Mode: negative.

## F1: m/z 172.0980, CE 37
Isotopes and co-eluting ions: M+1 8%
strong (>30%): 85.030 [C4H5O2- (loss of C4H9NO)] 172.098 [C8H14NO3- precursor]
medium (5-30%): 57.034 [C3H5O-] 84.082 [C5H10N- (loss of C3H4O3)] 86.061 [C4H8NO- (loss of C4H6O2)]
weak (<5%): 83.050 90.109 109.968 128.072 135.819
Identity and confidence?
Ion C8H14NO3-, likely [M-H]- of C8H15NO3; structure open. Estimated probability 0.98. It comes off at 8.6 min.
Structure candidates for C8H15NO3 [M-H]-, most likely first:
CC(C)(C(=O)O)N1CCOCC1, p=33%
other, p=67%

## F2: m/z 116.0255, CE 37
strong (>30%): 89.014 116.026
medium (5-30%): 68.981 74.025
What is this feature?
Ion C6H2N3-, likely [M-H]- of C6H3N3; structure open. Estimated probability 0.97. It comes off at 8.6 min.
Structure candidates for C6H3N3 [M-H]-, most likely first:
prop-1-ene-1,1,3-tricarbonitrile, N#CCC=C(C#N)C#N, p=10%
1H-pyrrole-3,4-dicarbonitrile, N#Cc1c[nH]cc1C#N, p=4%
1H-pyrrole-2,3-dicarbonitrile, N#Cc1cc[nH]c1C#N, p=3%
other, p=83%

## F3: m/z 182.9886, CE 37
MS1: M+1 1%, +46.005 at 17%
strong (>30%): 68.996 [CF3-] 112.986 [C2F3O2- (loss of CHF3)]
weak (<5%): 52.068 81.997
What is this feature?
Ion formula C3HF6O2-; adduct and structure open. Estimated probability 0.92. It comes off at 8.7 min.

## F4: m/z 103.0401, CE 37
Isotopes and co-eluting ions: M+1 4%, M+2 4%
strong (>30%): 59.014 [C2H3O2- (loss of C2H4O)]
medium (5-30%): 103.040 [C4H7O3- precursor]
weak (<5%): 63.973 87.033
What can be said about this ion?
Ion formula C4H7O3-; adduct and structure open. Estimated probability 1.00. It comes off at 8.8 min.

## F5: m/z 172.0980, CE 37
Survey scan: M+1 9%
strong (>30%): 102.056 [C4H8NO2- (loss of C4H6O)]
medium (5-30%): 75.009 [C2H3O3- (loss of C6H11N)]
weak (<5%): 116.072
Best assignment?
Ion C8H14NO3-, likely [M-H]- of C8H15NO3; structure open. Likely class: Carboxylic acids and derivatives. Estimated probability 0.98. It comes off at 8.9 min.

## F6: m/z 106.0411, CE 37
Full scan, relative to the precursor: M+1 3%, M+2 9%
strong (>30%): 106.041 [C5H4N3- precursor]
medium (5-30%): 65.014 [C3HN2- (loss of C2H3N)] 79.030 [C4H3N2- (loss of HCN)]
weak (<5%): 58.889
Which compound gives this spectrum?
Ion formula C5H4N3-; adduct and structure open. Estimated probability 0.99. It comes off at 8.9 min.

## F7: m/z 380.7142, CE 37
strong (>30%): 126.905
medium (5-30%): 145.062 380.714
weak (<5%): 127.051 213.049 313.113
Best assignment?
Unknown. It comes off at 8.9 min.

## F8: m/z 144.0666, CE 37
strong (>30%): 58.030 [C2H4NO- (loss of C4H6O2)] 72.065 102.056 [C4H8NO2- (loss of C2H2O)]
Identity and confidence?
Ion C6H10NO3-, likely [M-H]- of C6H11NO3; structure open. Estimated probability 0.95. It comes off at 8.9 min.
Structure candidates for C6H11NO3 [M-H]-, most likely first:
4-acetamidobutanoate, CC(=O)NCCCC(=O)O, p=36%
2-acetamidobutanoic acid, CCC(NC(C)=O)C(=O)O, p=24%
other, p=40%

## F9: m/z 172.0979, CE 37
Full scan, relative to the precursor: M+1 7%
strong (>30%): 84.082 [C5H10N- (loss of C3H4O3)] 85.029 [C4H5O2- (loss of C4H9NO)] 172.098 [C8H14NO3- precursor]
medium (5-30%): 57.034 [C3H5O-] 86.061 [C4H8NO- (loss of C4H6O2)] 130.088 [C6H12NO2- (loss of C2H2O)]
weak (<5%): 68.066 91.962 111.082 145.053
Annotation?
Ion formula C8H14NO3-; adduct and structure open. Estimated probability 1.00. It comes off at 9.0 min.

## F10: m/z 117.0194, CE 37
strong (>30%): 73.029 [C3H5O2- (loss of CO2)] 117.021 [C4H5O4- precursor]
medium (5-30%): 65.036 90.010 97.859
Best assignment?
Ion C4H5O4-, likely [M-H]- of C4H6O4; structure open. Estimated probability 0.96. It comes off at 9.1 min.
Structure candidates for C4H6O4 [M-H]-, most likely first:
Succinic acid, O=C(O)CCC(=O)O, p=36%
2-(2-hydroxyoxiran-2-yl)acetic acid, O=C(O)CC1(O)CO1, p=8%
CC(O)C(=O)C(=O)O, p=5%
other, p=51%

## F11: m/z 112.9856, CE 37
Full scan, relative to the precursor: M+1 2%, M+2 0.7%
strong (>30%): 68.996 [CF3- (loss of CO2)]
medium (5-30%): 73.041 84.991 [CF3O- (loss of CO)] 104.881
Best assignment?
Ion formula C2F3O2-; adduct and structure open. Likely class: Carboxylic acids and derivatives. Possibly formed in the source. Estimated probability 1.00. It comes off at 9.1 min.

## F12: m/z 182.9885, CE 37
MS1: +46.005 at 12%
strong (>30%): 68.996 [CF3-] 112.986 [C2F3O2- (loss of CHF3)]
weak (<5%): 129.026 171.797
Which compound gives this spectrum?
Ion formula C3HF6O2-; adduct and structure open. Estimated probability 0.97. It comes off at 9.1 min.

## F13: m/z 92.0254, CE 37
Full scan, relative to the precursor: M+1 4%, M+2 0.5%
strong (>30%): 65.014 [C3HN2- (loss of HCN)]
medium (5-30%): 92.025 [C4H2N3- precursor]
weak (<5%): 64.006
Which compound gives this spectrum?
Ion C4H2N3-, likely [M-H]- of C4H3N3; structure open. Likely class: Organonitrogen compounds. Estimated probability 0.99. It comes off at 9.2 min.
Structure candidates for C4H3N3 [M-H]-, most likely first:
2-(aminomethylidene)propanedinitrile, N#CC(C#N)=CN, p=47%
2-aminobut-2-enedinitrile, N#CC=C(N)C#N, p=5%
1H-pyrazole-4-carbonitrile, N#Cc1cn[nH]c1, p=4%
other, p=44%

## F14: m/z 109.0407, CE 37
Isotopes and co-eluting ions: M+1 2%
strong (>30%): 67.030 [C3H3N2- (loss of C2H2O)]
medium (5-30%): 62.040 82.030 [C4H4NO- (loss of HCN)] 91.921 109.041 [C5H5N2O- precursor]
What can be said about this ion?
Ion C5H5N2O-, likely [M-H]- of C5H6N2O; structure open. Estimated probability 0.98. It comes off at 9.2 min.
Structure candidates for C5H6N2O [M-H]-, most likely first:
1-Acetylimidazole, CC(=O)n1ccnc1, p=30%
other, p=70%

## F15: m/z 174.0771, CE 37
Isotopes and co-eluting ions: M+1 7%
strong (>30%): 102.056 [C4H8NO2- (loss of C3H4O2)]
weak (<5%): 75.009 [C2H3O3- (loss of C5H9NO)] 116.072 174.078 [C7H12NO4- precursor]
Which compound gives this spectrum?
Ion C7H12NO4-, likely [M-H]- of C7H13NO4; structure open. Likely class: Carboxylic acids and derivatives. Estimated probability 0.98. It comes off at 9.3 min.

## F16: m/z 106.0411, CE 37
strong (>30%): 106.041 [C5H4N3- precursor]
medium (5-30%): 65.014 [C3HN2- (loss of C2H3N)]
weak (<5%): 64.019 [C4H2N- (loss of CH2N2)] 79.030 [C4H3N2- (loss of HCN)]
What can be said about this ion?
Ion formula C5H4N3-; adduct and structure open. Estimated probability 1.00. It comes off at 9.3 min.

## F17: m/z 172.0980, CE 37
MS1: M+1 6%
strong (>30%): 84.082 [C5H10N- (loss of C3H4O3)] 85.030 [C4H5O2- (loss of C4H9NO)] 172.098 [C8H14NO3- precursor]
medium (5-30%): 70.994 86.061 [C4H8NO- (loss of C4H6O2)] 104.035 [C3H6NO3- (loss of C5H8)]
weak (<5%): 53.051 57.034 111.082 [C7H11O- (loss of CH3NO2)] 130.088
Best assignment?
Ion C8H14NO3-, likely [M-H]- of C8H15NO3; structure open. Estimated probability 0.98. It comes off at 9.4 min.
Structure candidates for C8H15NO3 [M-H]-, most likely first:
CC(C)(C(=O)O)N1CCOCC1, p=32%
other, p=68%

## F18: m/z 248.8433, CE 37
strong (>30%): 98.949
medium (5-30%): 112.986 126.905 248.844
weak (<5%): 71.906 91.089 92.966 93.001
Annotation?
No annotation. It comes off at 9.4 min.

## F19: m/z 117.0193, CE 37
strong (>30%): 70.990 73.029 [C3H5O2- (loss of CO2)] 117.021 [C4H5O4- precursor]
medium (5-30%): 65.014 90.010 90.018
Annotation?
Ion C4H5O4-, likely [M-H]- of C4H6O4; structure open. Estimated probability 0.93. It comes off at 9.5 min.
Structure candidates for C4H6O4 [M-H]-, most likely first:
Succinic acid, O=C(O)CCC(=O)O, p=36%
2-(2-hydroxyoxiran-2-yl)acetic acid, O=C(O)CC1(O)CO1, p=11%
CC(O)C(=O)C(=O)O, p=5%
other, p=48%

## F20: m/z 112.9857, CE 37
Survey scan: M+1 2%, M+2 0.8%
strong (>30%): 68.996 [CF3- (loss of CO2)]
medium (5-30%): 75.875 84.991 [CF3O- (loss of CO)] 106.071
What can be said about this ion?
Ion formula C2F3O2-; adduct and structure open. Possibly formed in the source. Estimated probability 0.96. It comes off at 9.5 min.

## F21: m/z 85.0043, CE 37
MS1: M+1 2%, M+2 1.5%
strong (>30%): 85.004 [C2HN2O2- precursor]
medium (5-30%): 57.993 [CNO2- (loss of HCN)]
weak (<5%): 51.073 53.936 72.956
What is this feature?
Ion C2HN2O2-, likely [M-H]- of C2H2N2O2; structure open. Estimated probability 0.93. It comes off at 9.5 min.
Structure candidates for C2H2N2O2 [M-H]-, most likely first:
1-cyano-N-hydroxyformamide, N#CC(=O)NO, p=28%
other, p=72%

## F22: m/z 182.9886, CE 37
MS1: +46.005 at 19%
strong (>30%): 68.996 [CF3-] 112.986 [C2F3O2- (loss of CHF3)]
weak (<5%): 64.946 71.963 96.013
Best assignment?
Ion formula C3HF6O2-; adduct and structure open. Estimated probability 0.94. It comes off at 9.6 min.

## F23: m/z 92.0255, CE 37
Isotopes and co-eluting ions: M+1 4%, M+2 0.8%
strong (>30%): 65.014 [C3HN2- (loss of HCN)]
medium (5-30%): 92.025 [C4H2N3- precursor]
weak (<5%): 64.007
Which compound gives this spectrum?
Ion C4H2N3-, likely [M-H]- of C4H3N3; structure open. Likely class: Organonitrogen compounds. Estimated probability 0.99. It comes off at 9.6 min.
Structure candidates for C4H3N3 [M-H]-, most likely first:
2-(aminomethylidene)propanedinitrile, N#CC(C#N)=CN, p=47%
2-aminobut-2-enedinitrile, N#CC=C(N)C#N, p=5%
1H-pyrazole-4-carbonitrile, N#Cc1cn[nH]c1, p=4%
other, p=44%

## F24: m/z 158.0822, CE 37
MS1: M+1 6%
strong (>30%): 72.046 [C3H6NO- (loss of C4H6O2)] 72.091 158.083 [C7H12NO3- precursor]
medium (5-30%): 72.094 78.049 116.071 [C5H10NO2- (loss of C2H2O)] 120.111 131.036 131.165 140.072 [C7H10NO2- (loss of H2O)]
Annotation?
Ion formula C7H12NO3-; adduct and structure open. Estimated probability 0.91. It comes off at 9.7 min.

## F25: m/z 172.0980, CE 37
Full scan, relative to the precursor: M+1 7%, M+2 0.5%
strong (>30%): 84.082 [C5H10N- (loss of C3H4O3)] 85.030 [C4H5O2- (loss of C4H9NO)] 172.098 [C8H14NO3- precursor]
medium (5-30%): 57.034 [C3H5O-] 72.077 86.061 [C4H8NO- (loss of C4H6O2)] 104.035 [C3H6NO3- (loss of C5H8)] 130.088 [C6H12NO2- (loss of C2H2O)]
weak (<5%): 60.953 74.025 [C2H4NO2- (loss of C6H10O)]
Annotation?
Ion C8H14NO3-, likely [M-H]- of C8H15NO3; structure open. Estimated probability 0.97. It comes off at 9.8 min.
Structure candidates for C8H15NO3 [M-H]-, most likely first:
CC(C)(C(=O)O)N1CCOCC1, p=32%
other, p=68%

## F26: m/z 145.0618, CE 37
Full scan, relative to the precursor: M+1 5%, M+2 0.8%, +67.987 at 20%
strong (>30%): 84.045 [C4H6NO- (loss of CH3NO2)] 127.051 [C5H7N2O2- (loss of H2O)] 128.035 [C5H6NO3- (loss of NH3)] 145.062 [C5H9N2O3- precursor]
medium (5-30%): 58.030 [C2H4NO- (loss of C3H5NO2)] 74.025 [C2H4NO2- (loss of C3H5NO)] 82.030 101.072 [C4H9N2O- (loss of CO2)] 109.041 [C5H5N2O- (loss of 2 H2O)] 125.036
Which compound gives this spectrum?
C5H10N2O3, seen as [M-H]-. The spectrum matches Glutamine, OC(=N)CCC(N)C(=O)O (MSI level 2). Could also be Ala-gly (CC(N)C(=O)NCC(=O)O). Belongs to Organic acids and derivatives / Carboxylic acids and derivatives. It comes off at 9.8 min.

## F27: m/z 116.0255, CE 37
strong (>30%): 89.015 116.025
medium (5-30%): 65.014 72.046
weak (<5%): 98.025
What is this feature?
Ion C6H2N3-, likely [M-H]- of C6H3N3; structure open. Estimated probability 0.99. It comes off at 9.9 min.

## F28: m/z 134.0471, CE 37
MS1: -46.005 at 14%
strong (>30%): 107.036 [C4H3N4- (loss of HCN)] 134.047 [C5H4N5- precursor]
medium (5-30%): 92.026 [C4H2N3- (loss of CH2N2)]
weak (<5%): 65.014 [C3HN2- (loss of C2H3N3)]
Identity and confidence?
Ion formula C5H4N5-; adduct and structure open. Estimated probability 1.00. It comes off at 9.9 min.

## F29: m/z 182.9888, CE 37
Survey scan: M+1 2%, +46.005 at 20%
strong (>30%): 68.996 [CF3-] 112.986 [C2F3O2- (loss of CHF3)]
weak (<5%): 91.045 94.132 106.976
What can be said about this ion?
Ion formula C3HF6O2-; adduct and structure open. Estimated probability 0.92. It comes off at 10.0 min.

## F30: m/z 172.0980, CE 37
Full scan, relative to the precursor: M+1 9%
strong (>30%): 102.056 [C4H8NO2- (loss of C4H6O)]
medium (5-30%): 75.009 [C2H3O3- (loss of C6H11N)]
weak (<5%): 116.072
What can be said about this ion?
Ion C8H14NO3-, likely [M-H]- of C8H15NO3; structure open. Likely class: Carboxylic acids and derivatives. Estimated probability 0.98. It comes off at 10.1 min.

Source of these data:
Source: Mus musculus
Acquired on: Thermo Q Exactive Plus Orbitrap
Preparation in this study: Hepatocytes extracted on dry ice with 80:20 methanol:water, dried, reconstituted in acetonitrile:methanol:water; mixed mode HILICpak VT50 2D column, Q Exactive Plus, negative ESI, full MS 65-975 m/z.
Material: primary hepatocytes
Treatment: 5 mM glutamine resupply after glutamine-free medium
Genotype: GLS2 knockout
Time: 60 min after glutamine
Sample: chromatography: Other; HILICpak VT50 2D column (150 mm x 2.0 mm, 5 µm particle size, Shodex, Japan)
Study: GLS2KO vs WT mouse hepatocytes
